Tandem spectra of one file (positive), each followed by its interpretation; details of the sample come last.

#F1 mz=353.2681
(353.267, 100)(C21H37O4+ precursor) (153.128, 26)(C10H17O+) (279.232, 22)(C18H31O2+ (loss of C3H6O2)) (95.086, 16)(C7H11+) (69.071, 15)(C5H9+) (121.101, 14)(C9H13+) (109.102, 14)(C8H13+) (261.221, 13)(C18H29O+ (loss of C3H8O3)) (83.086, 12)(C6H11+) (135.117, 12)(C10H15+)
Annotation: Formula only (level 4): C21H36O4, [M+H]+. Eluted at 727 s.

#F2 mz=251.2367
(251.237, 100)(C17H31O+ precursor) (95.086, 31)(C7H11+ (loss of C10H20O)) (109.102, 25)(C8H13+ (loss of C9H18O)) (81.071, 24)(C6H9+ (loss of C11H22O)) (67.055, 17)(C5H7+ (loss of C12H24O)) (153.128, 17)(C10H17O+ (loss of C7H14)) (169.159, 16)(C11H21O+ (loss of C6H10)) (121.101, 16)(C9H13+ (loss of C8H18O)) (125.096, 13)(C8H13O+ (loss of C9H18)) (125.060, 13)
Annotation: C17H31O+; most likely C17H30O as [M+H]+. No structure assigned. Likely class: Organooxygen compounds. Estimated probability 0.81. Eluted at 751 s.
Possible structures for C17H30O [M+H]+ (probability): CCCCCCCCC(=O)C=CC1CCCCC1 (in silico): 0.11 | not listed: 0.89

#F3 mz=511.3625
(511.362, 100)(C29H51O7+ precursor) (173.117, 57)(C9H17O3+) (109.102, 47)(C8H13+) (125.096, 41)(C8H13O+) (97.102, 31)(C7H13+) (67.055, 27)(C5H7+) (81.071, 22)(C6H9+) (95.086, 21)(C7H11+) (83.086, 19)(C6H11+) (203.128, 18)(C10H19O4+)
Annotation: Precursor ion composition C29H51O7+; no structure assigned. Eluted at 727 s.

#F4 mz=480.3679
(170.118, 100)(C9H16NO2+) (480.369, 32)(C28H50NO5+ precursor) (125.096, 15)(C8H13O+) (107.086, 14)(C8H11+) (153.091, 13)(C9H13O2+) (135.081, 12)(C9H11O+) (142.123, 10)(C8H16NO+) (97.102, 9)(C7H13+) (124.112, 8)(C8H14N+) (188.128, 6)(C9H18NO3+)
Annotation: Composition C28H50NO5+; not identified further. Estimated probability 0.93. Eluted at 719 s.

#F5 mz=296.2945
(296.295, 100)(C19H38NO+ precursor) (72.081, 35)(C4H10N+) (278.284, 14)(C19H36N+ (loss of H2O)) (278.220, 9) (86.097, 7)(C5H12N+) (250.253, 7)(C17H32N+ (loss of C2H6O)) (210.222, 7)(C14H28N+ (loss of C5H10O)) (57.071, 5)(C4H9+) (139.028, 4) (69.071, 4)(C5H9+)
Annotation: Composition C19H38NO+; not identified further. Estimated probability 0.92. Eluted at 705 s.

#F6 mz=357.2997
(265.252, 100)(C18H33O+ (loss of C3H8O3)) (247.242, 86)(C18H31+ (loss of C3H10O4)) (339.290, 75)(C21H39O3+ (loss of H2O)) (135.117, 66)(C10H15+) (121.101, 61)(C9H13+) (95.086, 52)(C7H11+) (69.071, 36)(C5H9+) (81.071, 36)(C6H9+) (109.102, 35)(C8H13+) (357.295, 34)
Annotation: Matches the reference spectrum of MG 18:1: C21H40O4, ion [M+H]+. Compound class: monoacylglycerol. Eluted at 707 s.

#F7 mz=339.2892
(339.289, 100)(C21H39O3+ precursor) (69.071, 15)(C5H9+) (83.086, 14)(C6H11+) (95.086, 13)(C7H11+) (97.102, 11)(C7H13+) (81.071, 10)(C6H9+) (109.102, 8)(C8H13+) (121.101, 8)(C9H13+) (135.117, 7)(C10H15+) (67.055, 6)(C5H7+)
Annotation: Composition C21H39O3+; not identified further. Likely class: Glycerolipids. Estimated probability 1.00. May be an in-source fragment of F6. Eluted at 708 s.

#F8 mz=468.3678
(156.102, 100)(C8H14NO2+) (174.113, 94)(C8H16NO3+) (468.368, 85)(C27H50NO5+ precursor) (139.075, 81)(C8H11O2+) (111.081, 30)(C7H11O+) (128.107, 26) (83.086, 21)(C6H11+) (95.086, 12)(C7H11+) (157.086, 11)(C8H13O3+) (138.091, 10)
Annotation: Precursor ion composition C27H50NO5+; no structure assigned. Eluted at 740 s.

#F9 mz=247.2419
(247.242, 100)(C18H31+ precursor) (121.101, 37)(C9H13+ (loss of C9H18)) (135.117, 29)(C10H15+ (loss of C8H16)) (149.133, 14)(C11H17+ (loss of C7H14)) (107.086, 12)(C8H11+ (loss of C10H20)) (95.086, 10)(C7H11+ (loss of C11H20)) (81.071, 10)(C6H9+ (loss of C12H22)) (93.070, 9)(C7H9+ (loss of C11H22)) (109.102, 8)(C8H13+ (loss of C10H18)) (67.055, 6)(C5H7+ (loss of C13H24))
Annotation: Composition C18H31+; not identified further. Estimated probability 1.00. Eluted at 750 s.

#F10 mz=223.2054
(223.206, 100)(C15H27O+ precursor) (141.127, 25)(C9H17O+ (loss of C6H10)) (125.096, 17)(C8H13O+ (loss of C7H14)) (81.070, 16)(C6H9+ (loss of C9H18O)) (95.086, 13)(C7H11+ (loss of C8H16O)) (113.096, 8)(C7H13O+ (loss of C8H14)) (107.086, 7)(C8H11+ (loss of C7H16O)) (121.101, 7)(C9H13+ (loss of C6H14O)) (83.050, 7)(C5H7O+ (loss of C10H20)) (163.112, 6)
Annotation: C15H27O+; most likely C15H26O as [M+H]+. No structure assigned. Estimated probability 0.94. Eluted at 707 s.

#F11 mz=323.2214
(291.195, 100)(C18H27O3+ (loss of CH4O)) (323.222, 64)(C19H31O4+ precursor) (263.201, 23)(C17H27O2+ (loss of C2H4O2)) (300.062, 16) (303.344, 11) (81.071, 9)(C6H9+) (207.138, 8)(C13H19O2+ (loss of C6H12O2)) (193.123, 6)(C12H17O2+ (loss of C7H14O2)) (121.101, 6)(C9H13+) (109.065, 6)(C7H9O+)
Annotation: Composition C19H31O4+; not identified further. Estimated probability 1.00. Eluted at 760 s.

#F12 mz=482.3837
(170.118, 100)(C9H16NO2+) (482.384, 34)(C28H52NO5+ precursor) (107.086, 14)(C8H11+) (125.096, 14)(C8H13O+) (135.081, 13)(C9H11O+) (153.091, 12)(C9H13O2+) (142.123, 10)(C8H16NO+) (124.112, 8)(C8H14N+) (97.102, 7)(C7H13+) (188.128, 5)(C9H18NO3+)
Annotation: Composition C28H52NO5+; not identified further. This ion alone may not settle the call. Estimated probability 0.96. Eluted at 752 s.

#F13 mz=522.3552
(184.073, 100)(C5H15NO4P+) (104.107, 53)(C5H14NO+) (522.354, 25)(C26H53NO7P+ precursor) (86.097, 10)(C5H12N+) (504.344, 7)(C26H51NO6P+ (loss of H2O)) (125.000, 3)
Annotation: Fragments are those of a lysophosphatidylcholine. Mass fits LPC 18:1, C26H52NO7P, as [M+H]+. Double-bond position and branching are not determined. Eluted at 724 s.

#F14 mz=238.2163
(238.217, 100)(C15H28NO+ precursor) (138.128, 38)(C9H16N+ (loss of C6H12O)) (100.113, 12)(C6H14N+ (loss of C9H14O)) (121.101, 8)(C9H13+ (loss of C6H15NO)) (220.206, 3)(C15H26N+ (loss of H2O)) (95.086, 2)(C7H11+ (loss of C8H17NO)) (111.117, 1) (93.070, 1) (69.071, 1) (97.102, 1)
Annotation: Composition C15H28NO+; not identified further. Estimated probability 1.00. Eluted at 748 s.

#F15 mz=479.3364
(123.081, 100)(C8H11O+) (479.336, 87)(C28H47O6+ precursor) (95.086, 42)(C7H11+) (81.071, 40)(C6H9+) (141.091, 33)(C8H13O2+) (187.097, 32)(C9H15O4+) (79.055, 15)(C6H7+) (83.086, 13)(C6H11+) (169.086, 11)(C9H13O3+) (121.102, 11)(C9H13+)
Annotation: Composition C28H47O6+; not identified further. Estimated probability 0.99. Eluted at 738 s.

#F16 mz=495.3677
(495.367, 100)(C29H51O6+ precursor) (125.096, 68)(C8H13O+) (97.102, 42)(C7H13+) (203.128, 39)(C10H19O4+) (81.071, 26)(C6H9+) (95.086, 25)(C7H11+) (83.086, 20)(C6H11+) (121.102, 19)(C9H13+) (153.091, 14)(C9H13O2+) (107.086, 14)(C8H11+)
Annotation: Ion formula probably C29H51O6+. Estimated probability 0.62. Eluted at 744 s.

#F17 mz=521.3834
(521.384, 100)(C31H53O6+ precursor) (265.143, 41)(C15H21O4+) (173.096, 38)(C12H13O+) (163.112, 33)(C11H15O+) (145.101, 27)(C11H13+) (107.050, 26)(C7H7O+) (121.101, 20)(C9H13+) (135.117, 20)(C10H15+) (227.128, 20)(C12H19O4+) (191.107, 18)(C12H15O2+)
Annotation: Composition C31H53O6+; not identified further. Estimated probability 0.93. Eluted at 754 s.

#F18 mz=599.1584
(251.047, 100)(C12H12O4P+) (291.078, 98)(C15H16O4P+) (263.047, 19)(C13H12O4P+) (413.243, 11) (303.344, 6) (175.016, 6)(C6H8O4P+) (197.037, 5)(C9H10O3P+) (399.228, 4) (349.120, 4) (109.102, 4)
Annotation: C30H33O9P2+; most likely C30H32O9P2 as [M+H]+. No structure assigned. Likely class: Organic phosphoric acids and derivatives. Estimated probability 0.96. Eluted at 740 s.
Possible structures for C30H32O9P2 [M+H]+ (probability): CC(COP(=O)(Oc1ccccc1)Oc1ccccc1)OC(C)COP(=O)(Oc1ccccc1)Oc1ccccc1: 0.11 | O=P(OCCCOCCCOP(=O)(Oc1ccccc1)Oc1ccccc1)(Oc1ccccc1)Oc1ccccc1 (in silico): 0.06 | CC(COCC(C)OP(=O)(Oc1ccccc1)Oc1ccccc1)OP(=O)(Oc1ccccc1)Oc1ccccc1 (in silico): 0.04 | not listed: 0.79

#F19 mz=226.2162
(226.217, 100)(C14H28NO+ precursor) (191.179, 20)(C14H23+ (loss of H2O + NH3)) (209.190, 15)(C14H25O+ (loss of NH3)) (69.071, 10)(C5H9+ (loss of C9H19NO)) (97.102, 9)(C7H13+ (loss of C7H15NO)) (135.117, 7) (83.086, 6)(C6H11+ (loss of C8H17NO)) (111.117, 6)(C8H15+ (loss of C6H13NO)) (95.086, 6)(C7H11+ (loss of C7H17NO)) (109.102, 5)(C8H13+ (loss of C6H15NO))
Annotation: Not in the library, but it fragments like FA 18:1 amide offset by -56.0626 = -C4H8. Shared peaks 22, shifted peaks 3. That gives C14H27NO ([M+H]+). Reads as C4H8 fewer (shorter chain). The formula is firmer than the structure. Eluted at 722 s.

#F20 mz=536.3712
(184.073, 100)(C5H15NO4P+) (104.107, 54)(C5H14NO+) (536.370, 30)(C27H55NO7P+ precursor) (86.097, 9)(C5H12N+) (518.360, 7) (125.000, 5)(C2H6O4P+) (60.081, 2)
Annotation: LPC 19:1, C27H54NO7P, [M+H]+; lysophosphatidylcholine by its class-specific fragments. The chain is known only by its carbons and double bonds. Eluted at 747 s.

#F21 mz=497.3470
(497.347, 100)(C28H49O7+ precursor) (167.070, 48)(C9H11O3+) (125.096, 45)(C8H13O+) (139.076, 43)(C8H11O2+) (97.102, 40)(C7H13+) (355.284, 33)(C21H39O4+ (loss of C7H10O3)) (95.086, 31)(C7H11+) (83.086, 30)(C6H11+) (189.112, 28)(C9H17O4+) (125.060, 25)(C7H9O2+)
Annotation: Ion formula probably C28H49O7+. Estimated probability 0.83. Eluted at 738 s.

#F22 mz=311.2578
(311.258, 100)(C19H35O3+ precursor) (69.071, 15)(C5H9+) (83.086, 14)(C6H11+) (95.086, 12)(C7H11+) (81.070, 11)(C6H9+) (97.102, 10)(C7H13+) (121.101, 10)(C9H13+ (loss of C10H22O3)) (135.117, 8)(C10H15+ (loss of C9H20O3)) (67.055, 7)(C5H7+) (57.034, 7)(C3H5O+)
Annotation: Composition C19H35O3+; not identified further. Likely class: Glycerolipids. Estimated probability 1.00. Eluted at 704 s.

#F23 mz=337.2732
(337.274, 100)(C21H37O3+ precursor) (95.086, 21)(C7H11+) (305.211, 19) (81.071, 17)(C6H9+) (109.102, 13)(C8H13+) (67.055, 10)(C5H7+) (69.071, 10)(C5H9+) (303.337, 8) (93.070, 8)(C7H9+) (83.086, 7)(C6H11+)
Annotation: Composition C21H37O3+; not identified further. Estimated probability 0.99. Eluted at 720 s.

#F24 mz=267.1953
(267.196, 100)(C16H27O3+ precursor) (249.185, 53)(C16H25O2+ (loss of H2O)) (123.081, 10)(C8H11O+ (loss of C8H16O2)) (137.096, 7)(C9H13O+ (loss of C7H14O2)) (95.086, 6)(C7H11+ (loss of C9H16O3)) (109.065, 6)(C7H9O+ (loss of C9H18O2)) (121.102, 5)(C9H13+ (loss of C7H14O3)) (81.071, 5)(C6H9+ (loss of C10H18O3)) (107.086, 5)(C8H11+ (loss of C8H16O3)) (71.050, 5)(C4H7O+ (loss of C12H20O2))
Annotation: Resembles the [M+H-2H2O]+ spectrum of FA 18:2;O3 (m/z 293.2111); the precursor differs by -C2H2. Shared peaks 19, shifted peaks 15. That gives C16H27O3+. The link is tentative. Eluted at 708 s.

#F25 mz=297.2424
(297.241, 100)(C18H33O3+ precursor) (81.070, 60)(C6H9+) (220.076, 55) (121.101, 41)(C9H13+ (loss of C9H20O3)) (183.138, 40)(C11H19O2+ (loss of C7H14O)) (99.081, 35)(C6H11O+ (loss of C12H22O2)) (95.086, 34)(C7H11+) (97.102, 31)(C7H13+) (135.117, 30)(C10H15+ (loss of C8H18O3)) (256.264, 25)
Annotation: Composition C18H33O3+; not identified further. Estimated probability 1.00. Eluted at 746 s.

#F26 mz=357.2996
(265.253, 100)(C18H33O+ (loss of C3H8O3)) (247.242, 76)(C18H31+ (loss of C3H10O4)) (339.289, 74)(C21H39O3+ (loss of H2O)) (121.101, 62)(C9H13+) (135.117, 58)(C10H15+) (95.086, 53)(C7H11+) (357.299, 46)(C21H41O4+ precursor) (81.070, 42)(C6H9+) (83.086, 40)(C6H11+) (69.071, 33)(C5H9+)
Annotation: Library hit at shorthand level: MG 18:1 | C21H40O4 | [M+H]+. Compound class: monoacylglycerol. Eluted at 748 s.

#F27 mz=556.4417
(89.060, 100)(C4H9O2+) (133.086, 97)(C6H13O3+) (371.227, 65)(C16H35O9+ (loss of C12H27N)) (177.112, 38)(C8H17O4+) (130.087, 8) (327.201, 7)(C14H31O8+) (313.275, 6) (221.139, 6)(C10H21O5+) (57.071, 5)(C4H9+) (283.176, 4)(C12H27O7+)
Annotation: Composition C28H62NO9+; not identified further. Likely class: Organooxygen compounds. Estimated probability 1.00. Eluted at 756 s.

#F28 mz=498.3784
(170.118, 100)(C9H16NO2+) (480.368, 38)(C28H50NO5+ (loss of H2O)) (311.259, 36)(C19H35O3+ (loss of C9H17NO3)) (303.329, 33) (125.096, 26)(C8H13O+) (97.102, 17)(C7H13+) (244.155, 15)(C12H22NO4+) (83.086, 13)(C6H11+) (189.112, 13)(C9H17O4+) (303.351, 13)
Annotation: C28H52NO6+; most likely C28H51NO6 as [M+H]+. No structure assigned. Likely class: Glycerolipids. Estimated probability 0.95. Eluted at 720 s.
Possible structures for C28H51NO6 [M+H]+ (probability): CCCCCCC=CCCCCCCCC(=O)OC(CO)COC(=O)CCCCCCCC(N)=O (in silico): 0.09 | CCCCCCC=CCCCCCCCC(=O)OCC(O)COC(=O)CCCCCCCC(N)=O (in silico): 0.04 | not listed: 0.87

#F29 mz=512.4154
(327.201, 100)(C14H31O8+ (loss of C12H27N)) (133.086, 99)(C6H13O3+) (89.060, 98)(C4H9O2+) (177.112, 45)(C8H17O4+) (303.334, 38) (57.071, 9)(C4H9+) (283.176, 7)(C12H27O7+) (107.071, 7)(C4H11O3+) (97.102, 7)(C7H13+) (375.256, 6)
Annotation: C26H58NO8+; most likely C26H54O8 as [M+NH4]+. No structure assigned. Likely class: Organooxygen compounds. Estimated probability 0.93. Eluted at 758 s.
Possible structures for C26H54O8 [M+NH4]+ (probability): Dodecylheptaglycol, CCCCCCCCCCCCOCCOCCOCCOCCOCCOCCOCCO: 0.30 | CCCCCCCCCCC(C)OCCOCCOCCOCCOCCOCCOCCO (in silico): 0.05 | not listed: 0.65

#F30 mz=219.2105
(219.211, 100)(C16H27+ precursor) (121.101, 43)(C9H13+ (loss of C7H14)) (135.117, 31)(C10H15+ (loss of C6H12)) (149.133, 15)(C11H17+ (loss of C5H10)) (107.086, 14)(C8H11+ (loss of C8H16)) (93.070, 11)(C7H9+ (loss of C9H18)) (81.070, 11)(C6H9+ (loss of C10H18)) (95.086, 9)(C7H11+ (loss of C9H16)) (163.148, 7)(C12H19+ (loss of C4H8)) (67.055, 7)(C5H7+ (loss of C11H20))
Annotation: Composition C16H27+; not identified further. Estimated probability 1.00. Eluted at 705 s.

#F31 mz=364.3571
(364.357, 100)(C24H46NO+ precursor) (86.097, 43)(C5H12N+) (210.222, 28)(C14H28N+ (loss of C10H18O)) (196.206, 13)(C13H26N+ (loss of C11H20O)) (72.081, 4)(C4H10N+) (69.071, 2)(C5H9+) (303.344, 2) (154.159, 2) (95.086, 1) (219.015, 1)
Annotation: Ion formula probably C24H46NO+. Estimated probability 0.84. Eluted at 735 s.

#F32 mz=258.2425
(230.248, 100)(C14H32NO+ (loss of CO)) (258.243, 99)(C15H32NO2+ precursor) (240.232, 40)(C15H30NO+ (loss of H2O)) (212.237, 8)(C14H30N+ (loss of CH2O2)) (72.045, 6)(C3H6NO+ (loss of C12H26O)) (57.071, 4)(C4H9+) (62.061, 4) (71.086, 3) (218.038, 2)
Annotation: C15H32NO2+; most likely C15H31NO2 as [M+H]+. No structure assigned. Estimated probability 0.93. Eluted at 728 s.

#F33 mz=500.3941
(170.118, 100)(C9H16NO2+) (313.274, 50)(C19H37O3+ (loss of C9H17NO3)) (482.383, 33) (482.457, 18) (125.096, 17)(C8H13O+) (303.341, 15) (153.091, 15)(C9H13O2+) (244.155, 15)(C12H22NO4+) (135.081, 12)(C9H11O+) (189.112, 12)(C9H17O4+)
Annotation: C28H54NO6+; most likely C28H53NO6 as [M+H]+. No structure assigned. Likely class: Glycerolipids. Estimated probability 0.95. Eluted at 752 s.

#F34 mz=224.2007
(224.201, 100)(C14H26NO+ precursor) (138.128, 33)(C9H16N+ (loss of C5H10O)) (86.097, 10)(C5H12N+ (loss of C9H14O)) (121.102, 7)(C9H13+ (loss of C5H13NO)) (165.055, 4) (206.190, 4)(C14H24N+ (loss of H2O)) (93.070, 3)(C7H9+ (loss of C7H17NO)) (95.086, 2)(C7H11+ (loss of C7H15NO)) (121.065, 2)(C8H9O+ (loss of C6H17N)) (69.071, 1)
Annotation: Composition C14H26NO+; not identified further. Estimated probability 1.00. Eluted at 717 s.

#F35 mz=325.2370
(325.237, 100)(C19H33O4+ precursor) (95.086, 51)(C7H11+) (81.070, 47)(C6H9+) (125.096, 42)(C8H13O+) (121.101, 36)(C9H13+) (93.070, 35)(C7H9+) (109.101, 34)(C8H13+) (83.086, 30)(C6H11+) (251.201, 30)(C16H27O2+ (loss of C3H6O2)) (135.117, 29)(C10H15+ (loss of C9H18O4))
Annotation: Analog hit: MG 16:1 | [M+H-H2O]+ | delta +13.9793 | +O -H2. (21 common, 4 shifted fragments) That gives C19H33O4+. The scaffold is a hypothesis. Eluted at 733 s.

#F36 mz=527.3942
(133.101, 100)(C10H13+) (527.394, 80)(C30H55O7+ precursor) (151.112, 68)(C10H15O+) (215.128, 57)(C11H19O4+) (271.154, 52)(C14H23O5+) (109.102, 41)(C8H13+) (179.107, 38)(C11H15O2+) (161.096, 35)(C11H13O+) (253.143, 30)(C14H21O4+) (313.274, 26)(C19H37O3+)
Annotation: C30H55O7+; most likely C30H54O7 as [M+H]+. No structure assigned. Estimated probability 0.75. Eluted at 756 s.

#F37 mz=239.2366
(57.071, 100)(C4H9+ (loss of C12H22O)) (71.086, 93)(C5H11+ (loss of C11H20O)) (95.086, 90)(C7H11+ (loss of C9H20O)) (85.102, 62)(C6H13+ (loss of C10H18O)) (81.071, 53)(C6H9+ (loss of C10H22O)) (109.102, 39)(C8H13+ (loss of C8H18O)) (83.086, 37)(C6H11+ (loss of C10H20O)) (67.055, 29)(C5H7+ (loss of C11H24O)) (69.071, 22)(C5H9+ (loss of C11H22O)) (97.102, 20)(C7H13+ (loss of C9H18O))
Annotation: Composition C16H31O+; not identified further. Likely class: Fatty Acyls. Estimated probability 1.00. Eluted at 718 s.

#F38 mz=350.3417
(350.342, 100)(C23H44NO+ precursor) (86.097, 31)(C5H12N+) (196.206, 29)(C13H26N+ (loss of C10H18O)) (72.081, 19)(C4H10N+) (210.222, 10)(C14H28N+ (loss of C9H16O)) (304.300, 4)(C21H38N+ (loss of C2H6O)) (303.342, 3) (140.143, 2)(C9H18N+) (83.086, 1)(C6H11+) (318.207, 1)
Annotation: Ion formula probably C23H44NO+. Estimated probability 0.80. Eluted at 716 s.

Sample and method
Listed for the study as a whole: Synechococcus, environmental samples
Acquired on: Orbitrap QExactive HF
Study design: Interlaboratory comparison of LC-MS/MS analysis of marine dissolved organic matter and algal extracts. Samples include algal extract, a marine DOM mixture, and their mixtures at different ratios, with blanks and QC.
Preparation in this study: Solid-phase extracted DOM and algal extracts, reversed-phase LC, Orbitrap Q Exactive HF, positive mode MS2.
Material: algal extract
Title: DOM Interlab-LCMS 2021 - lab15
